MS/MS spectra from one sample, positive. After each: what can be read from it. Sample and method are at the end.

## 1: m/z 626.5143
(407.366 1000) <C30H47+>
(203.178 547) <C15H23+>
(441.371 496) <C30H49O2+>
(325.287 357) <C24H37+>
(229.193 237) <C17H25+>
(109.101 207) <C8H13+>
(177.164 198) <C13H21+>
(161.132 195)
(189.163 181) <C14H21+>
(149.131 178)
(163.148 171) <C12H19+>
(408.370 167)
(217.194 162) <C16H25+>
(187.148 158) <C14H19+>
(135.116 156) <C10H15+>
(175.147 153) <C13H19+>
(147.116 145) <C11H15+>
(191.178 141) <C14H23+>
(95.084 130) <C7H11+>
(121.100 128)
(215.178 128) <C16H23+>
(107.085 108) <C8H11+>
Ion C40H68NO4+, likely [M+NH4]+ of C40H64O4; structure open. Retention time: 1134 s.

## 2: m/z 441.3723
(441.371 1000) <C30H49O2+ (precursor)>
(191.179 312) <C14H23+>
(203.178 264) <C15H23+>
(149.131 181)
(161.132 175)
(205.194 172) <C15H25+>
(109.100 148) <C8H13+>
(135.116 144) <C10H15+>
(147.115 137) <C11H15+>
(217.194 127) <C16H25+>
(121.100 118)
(95.085 113) <C7H11+>
(159.116 97) <C12H15+>
(123.116 96) <C9H15+>
(133.100 96)
(107.085 93) <C8H11+>
(189.162 81) <C14H21+>
(175.147 81) <C13H19+>
(407.366 77)
(119.085 69) <C9H11+>
(201.162 66) <C15H21+>
(137.132 65) <C10H17+>
Composition C30H49O2+; not identified further. Likely class: Prenol lipids. Retention time: 1142 s.

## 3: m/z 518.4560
(501.428 1000) <C33H57O3+ loss of NH3>
(379.391 667) <C26H51O+>
(105.033 456) <C7H5O+>
(502.432 233)
(123.043 161) <C7H7O2+>
(380.393 102)
(141.126 82) <C9H17O+>
(361.382 49) <C26H49+>
(97.101 36)
(111.115 35)
(123.117 27)
(199.206 23)
(125.131 23)
(106.035 20)
(193.195 20)
(109.101 20)
(95.084 18)
(137.132 17)
(81.071 17)
(181.193 14)
(151.151 13)
(185.188 12)
Tentative composition C33H60NO3+. Retention time: 1137 s.

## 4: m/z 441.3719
(441.369 1000) <C30H49O2+ (precursor)>
(191.179 270) <C14H23+>
(203.178 229) <C15H23+>
(149.131 178)
(135.116 161) <C10H15+>
(161.131 150)
(205.194 121) <C15H25+>
(109.101 121) <C8H13+>
(217.194 119) <C16H25+>
(95.085 118) <C7H11+>
(121.100 112)
(147.115 110) <C11H15+>
(107.085 100) <C8H11+>
(159.115 98) <C12H15+>
(123.115 85)
(189.162 71) <C14H21+>
(175.146 68)
(119.085 66) <C9H11+>
(163.147 65) <C12H19+>
(137.132 65) <C10H17+>
(105.069 64) <C8H9+>
(201.163 64) <C15H21+>
Composition C30H49O2+; not identified further. Likely class: Prenol lipids. Retention time: 1141 s.

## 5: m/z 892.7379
(597.484 1000) <C39H65O4+>
(595.467 493) <C39H63O4+>
(892.735 317) <C57H98NO6+ (precursor)>
(261.221 279) <C18H29O+>
(598.490 223)
(121.099 135)
(263.238 130)
(596.476 124) <C39H64O4+•>
(875.696 115)
(876.729 94)
(161.132 87)
(135.115 81)
(173.134 73)
(259.205 73) <C18H27O+>
(337.266 70)
(335.255 67) <C21H35O3+>
(95.087 65)
(149.132 65)
(107.085 64) <C8H11+>
(81.070 61) <C6H9+>
(109.105 60)
(123.113 59)
[M+NH4]+ of TG 54:8, C57H94O6 (rule-based lipid annotation). Retention time: 1147 s.

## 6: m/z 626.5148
(407.365 1000) <C30H47+>
(203.178 617) <C15H23+>
(441.372 442) <C30H49O2+>
(325.288 405) <C24H37+>
(109.100 271) <C8H13+>
(229.194 250) <C17H25+>
(161.132 239)
(189.163 218) <C14H21+>
(177.163 215) <C13H21+>
(217.193 208) <C16H25+>
(175.147 200) <C13H19+>
(163.146 199)
(149.132 183)
(187.148 176) <C14H19+>
(191.178 171) <C14H23+>
(95.085 157) <C7H11+>
(135.116 149) <C10H15+>
(147.115 145) <C11H15+>
(107.085 134) <C8H11+>
(201.163 128) <C15H21+>
(408.369 128)
(215.178 122) <C16H23+>
Ion C40H68NO4+, likely [M+NH4]+ of C40H64O4; structure open. Retention time: 1133 s.

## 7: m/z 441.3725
(441.370 1000) <C30H49O2+ (precursor)>
(191.178 313) <C14H23+>
(203.178 257) <C15H23+>
(161.132 175)
(149.131 167)
(135.115 148) <C10H15+>
(325.286 147) <C24H37+>
(205.194 144) <C15H25+>
(147.116 138) <C11H15+>
(407.365 138)
(109.100 132) <C8H13+>
(217.193 125) <C16H25+>
(121.100 116)
(95.084 116)
(159.116 103) <C12H15+>
(123.115 84) <C9H15+>
(107.084 82) <C8H11+>
(189.162 80) <C14H21+>
(201.162 77) <C15H21+>
(133.100 71)
(175.147 68) <C13H19+>
(119.085 65) <C9H11+>
Composition C30H49O2+; not identified further. Likely class: Prenol lipids. Retention time: 1143 s.

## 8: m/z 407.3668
(407.366 1000) <C30H47+ (precursor)>
(109.100 318) <C8H13+>
(203.178 263) <C15H23+>
(189.164 195) <C14H21+>
(135.117 160) <C10H15+>
(229.195 155) <C17H25+>
(217.196 145)
(325.287 144) <C24H37+ loss of C6H10>
(201.164 144) <C15H21+>
(205.195 129) <C15H25+>
(161.134 115)
(149.133 113)
(255.210 100) <C19H27+>
(163.145 96)
(215.178 88) <C16H23+>
(123.117 82) <C9H15+>
(191.175 82)
(121.098 79)
(147.117 77) <C11H15+>
(95.084 70)
(137.134 66)
(241.190 64)
Composition C30H47+; not identified further. Retention time: 1169 s.
Candidates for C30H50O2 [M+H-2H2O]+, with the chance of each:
- Betulin, C=C(C)C1CCC2(CO)CCC3(C)C(CCC4C5(C)CCC(O)C(C)(C)C5CCC43C)C12, p=13%
- none of these, p=87%

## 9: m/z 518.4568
(501.431 1000) <C33H57O3+ loss of NH3>
(105.034 738) <C7H5O+>
(379.393 689) <C26H51O+>
(502.434 226)
(380.397 121)
(123.044 87) <C7H7O2+>
(239.237 68) <C16H31O+>
(361.381 45) <C26H49+>
(137.132 37)
(95.086 33)
(109.102 30)
(123.116 30)
(97.101 27)
(106.035 21)
(111.117 20)
(151.147 20)
(125.132 19)
(501.520 19)
(83.086 18)
(81.070 17)
(71.083 12)
(101.096 12)
Tentative composition C33H60NO3+. Retention time: 1151 s.

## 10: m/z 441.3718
(441.370 1000) <C30H49O2+ (precursor)>
(191.178 318) <C14H23+>
(203.178 221) <C15H23+>
(135.117 196)
(149.131 172)
(109.101 149) <C8H13+>
(161.132 149)
(121.099 139)
(205.195 129) <C15H25+>
(217.195 129) <C16H25+>
(123.116 122) <C9H15+>
(147.117 117) <C11H15+>
(175.148 112)
(325.288 110) <C24H37+>
(407.362 101)
(133.100 96)
(95.085 94) <C7H11+>
(201.163 90) <C15H21+>
(159.115 88)
(119.085 73) <C9H11+>
(105.070 70) <C8H9+>
(163.147 70) <C12H19+>
Composition C30H49O2+; not identified further. Possibly formed in the source. Retention time: 1154 s.

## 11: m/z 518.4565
(501.427 1000) <C33H57O3+ loss of NH3>
(379.392 649) <C26H51O+>
(105.033 513) <C7H5O+>
(502.431 200)
(123.043 193) <C7H7O2+>
(380.396 113)
(141.126 73) <C9H17O+>
(361.381 53) <C26H49+>
(111.116 50) <C8H15+>
(97.101 40) <C7H13+>
(123.116 33)
(137.130 27)
(125.132 25)
(109.101 24)
(199.204 19)
(106.035 19)
(169.158 18)
(95.083 18)
(151.147 14)
(81.070 14)
(207.210 13)
(185.188 13)
Tentative composition C33H60NO3+. Retention time: 1141 s.

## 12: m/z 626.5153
(407.366 1000) <C30H47+>
(441.371 391) <C30H49O2+>
(203.179 352) <C15H23+>
(325.287 249) <C24H37+>
(229.194 189) <C17H25+>
(408.369 169)
(177.163 134) <C13H21+>
(189.163 129) <C14H21+>
(217.194 128) <C16H25+>
(109.100 125) <C8H13+>
(161.132 119)
(175.147 118) <C13H19+>
(149.132 108)
(163.147 106) <C12H19+>
(187.147 104) <C14H19+>
(135.117 96) <C10H15+>
(191.178 92) <C14H23+>
(215.179 88) <C16H23+>
(442.374 73)
(147.116 70) <C11H15+>
(299.273 66) <C22H35+>
(201.162 64)
Ion C40H68NO4+, likely [M+NH4]+ of C40H64O4; structure open. Retention time: 1130 s.

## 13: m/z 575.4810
(229.194 1000) <C17H25+>
(407.365 994) <C30H47+>
(241.193 575) <C18H25+>
(123.115 310)
(215.182 227)
(227.178 220) <C17H23+>
(109.100 196) <C8H13+>
(575.481 194) <C40H63O2+ (precursor)>
(408.370 187)
(257.224 164) <C19H29+>
(283.240 137) <C21H31+>
(151.112 125)
(325.288 122) <C24H37+>
(397.311 108)
(230.197 105)
(255.209 101) <C19H27+>
(409.307 99) <C28H41O2+>
(271.241 93) <C20H31+>
(159.117 86)
(179.180 82) <C13H23+>
(149.132 78)
(297.257 77) <C22H33+>
Composition C40H63O2+; not identified further. Retention time: 1174 s.

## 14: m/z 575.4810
(407.366 1000) <C30H47+>
(151.111 313) <C10H15O+>
(408.368 229)
(229.195 221) <C17H25+>
(241.196 192)
(575.480 153) <C40H63O2+ (precursor)>
(201.166 152)
(189.163 142) <C14H21+>
(109.101 135) <C8H13+>
(163.148 133) <C12H19+>
(215.176 125)
(133.098 118)
(187.146 116)
(175.146 106)
(283.243 100)
(137.130 100)
(123.117 99) <C9H15+>
(95.085 95) <C7H11+>
(255.212 95)
(161.129 88)
(95.049 88) <C6H7O+>
(217.195 83) <C16H25+>
Composition C40H63O2+; not identified further. Retention time: 1157 s.

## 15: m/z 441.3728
(441.370 1000) <C30H49O2+ (precursor)>
(191.178 334) <C14H23+>
(203.178 225) <C15H23+>
(149.131 172)
(135.115 162)
(161.132 153)
(205.193 150) <C15H25+>
(147.116 148) <C11H15+>
(109.101 131) <C8H13+>
(217.193 126)
(121.101 118)
(159.115 106) <C12H15+>
(123.115 103) <C9H15+>
(95.084 99) <C7H11+>
(325.287 92) <C24H37+>
(107.085 90) <C8H11+>
(407.363 89)
(189.163 89) <C14H21+>
(119.085 83) <C9H11+>
(133.100 81)
(201.162 75) <C15H21+>
(137.131 65) <C10H17+>
Composition C30H49O2+; not identified further. Retention time: 1143 s.

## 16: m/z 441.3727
(441.371 1000) <C30H49O2+ (precursor)>
(191.179 243) <C14H23+>
(203.178 222) <C15H23+>
(325.287 163) <C24H37+>
(407.364 151)
(161.131 137)
(135.116 129) <C10H15+>
(217.193 129) <C16H25+>
(205.193 128) <C15H25+>
(149.132 122)
(109.100 101) <C8H13+>
(147.115 101) <C11H15+>
(121.100 92)
(95.084 92) <C7H11+>
(107.084 74) <C8H11+>
(133.100 71)
(159.115 71)
(201.162 70) <C15H21+>
(189.162 67) <C14H21+>
(123.116 65) <C9H15+>
(175.146 58)
(137.131 53) <C10H17+>
Composition C30H49O2+; not identified further. Likely class: Prenol lipids. Retention time: 1144 s.

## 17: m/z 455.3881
(455.384 1000) <C31H51O2+ (precursor)>
(203.178 353) <C15H23+>
(437.370 247)
(217.194 188) <C16H25+>
(299.268 179)
(147.115 121) <C11H15+>
(191.179 119) <C14H23+>
(149.132 117)
(438.384 115) <C31H50O+•>
(161.130 115)
(135.118 106)
(163.149 105)
(109.099 96)
(121.100 96)
(159.117 94) <C12H15+>
(201.160 90)
(105.068 81) <C8H9+>
(123.114 73)
(189.162 72)
(93.070 70) <C7H9+>
(421.353 60)
(421.378 59)
Composition C31H51O2+; not identified further. Retention time: 1156 s.
Candidates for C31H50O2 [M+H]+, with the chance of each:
- C=C(C)C1CCC2(C3CO3)CCC3(C)C(CCC4C5(C)CCC(O)C(C)(C)C5CCC43C)C12, p=4%
- C=C(C)C1CCC2(C(C)=O)CCC3(C)C(CCC4C5(C)CCC(O)C(C)(C)C5CCC43C)C12, p=4%
- C=C(C)C1CCC2(C)CCC3(C=O)C(CCC4C5(C)CCC(C)C(C)(CO)C5CCC43C)C12, p=3%
- none of these, p=89%

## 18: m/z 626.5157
(407.365 1000) <C30H47+>
(203.178 461) <C15H23+>
(441.371 455) <C30H49O2+>
(325.287 353) <C24H37+>
(229.194 216) <C17H25+>
(408.367 194)
(177.163 191) <C13H21+>
(109.101 174) <C8H13+>
(161.131 158)
(217.193 152) <C16H25+>
(135.116 150) <C10H15+>
(191.179 144) <C14H23+>
(189.163 143) <C14H21+>
(149.132 143)
(163.146 138) <C12H19+>
(147.116 119) <C11H15+>
(187.148 113) <C14H19+>
(175.146 105)
(215.176 102)
(299.271 94) <C22H35+>
(95.085 84) <C7H11+>
(121.100 78)
Ion C40H68NO4+, likely [M+NH4]+ of C40H64O4; structure open. Retention time: 1132 s.

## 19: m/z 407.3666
(407.365 1000) <C30H47+ (precursor)>
(203.178 393) <C15H23+>
(229.193 219) <C17H25+>
(109.100 185) <C8H13+>
(149.131 148)
(95.084 145)
(161.133 144)
(177.163 134) <C13H21+>
(175.147 120) <C13H19+>
(135.115 116)
(163.148 105) <C12H19+>
(217.191 100)
(121.100 97)
(189.162 88)
(187.147 81) <C14H19+>
(123.115 76) <C9H15+>
(147.115 72) <C11H15+>
(107.083 69)
(191.179 67) <C14H23+>
(201.162 64)
(215.178 62) <C16H23+>
(243.209 60) <C18H27+>
Composition C30H47+; not identified further. Retention time: 1159 s.
Candidates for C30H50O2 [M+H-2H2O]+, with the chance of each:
- Betulin, C=C(C)C1CCC2(CO)CCC3(C)C(CCC4C5(C)CCC(O)C(C)(C)C5CCC43C)C12, p=13%
- none of these, p=87%

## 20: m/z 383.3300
(383.329 1000) <C27H43O+ (precursor)>
(365.317 351) <C27H41+ loss of H2O>
(161.132 235)
(191.179 220) <C14H23+>
(203.176 171)
(163.149 146)
(149.131 129)
(217.196 121)
(175.147 111) <C13H19+>
(135.117 98) <C10H15+>
(189.160 90)
(95.085 78) <C7H11+>
(205.195 77) <C15H25+>
(121.099 70)
(177.162 64) <C13H21+>
(201.165 62)
(119.084 62)
(147.116 60) <C11H15+>
(109.100 55) <C8H13+>
(366.322 54)
(105.067 47)
(229.193 42) <C17H25+>
Composition C27H43O+; not identified further. Retention time: 1131 s.

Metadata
Species: Euphorbia myrsinites
MS platform: Maxis II q-TOF
Preparation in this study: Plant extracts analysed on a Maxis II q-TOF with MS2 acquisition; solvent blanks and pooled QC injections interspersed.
Project: Various plant parts
Accession: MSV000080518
